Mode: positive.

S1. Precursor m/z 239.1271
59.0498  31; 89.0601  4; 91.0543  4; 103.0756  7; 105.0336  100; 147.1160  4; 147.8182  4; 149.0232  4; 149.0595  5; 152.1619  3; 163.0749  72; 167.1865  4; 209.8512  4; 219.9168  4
C13H19O4+; most likely C13H18O4 as [M+H]+. No structure assigned. Retention 551 s.
Possible structures for C13H18O4 [M+H]+ (probability): 2-[2-(2-methoxyethoxy)ethoxy]-1-phenylethanone, COCCOCCOCC(=O)c1ccccc1 (0.14); 1-(2-hydroxypropoxy)propan-2-yl benzoate, CC(O)COCC(C)OC(=O)c1ccccc1 (0.09); something else (0.77)
Annotated peaks: 59.0498 C3H7O+; 103.0756 C5H11O2+; 105.0336 C7H5O+; 149.0595 C9H9O2+ (C4H10O2 lost); 163.0749 C10H11O2+ (C3H8O2 lost)

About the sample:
The study covers: Bacteria, Fungi
Mass spectrometer: Q Exactive Plus
Preparation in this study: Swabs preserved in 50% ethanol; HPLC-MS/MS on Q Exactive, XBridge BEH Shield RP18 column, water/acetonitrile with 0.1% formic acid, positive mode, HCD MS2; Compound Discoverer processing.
Material: building material coupon swab
Setting: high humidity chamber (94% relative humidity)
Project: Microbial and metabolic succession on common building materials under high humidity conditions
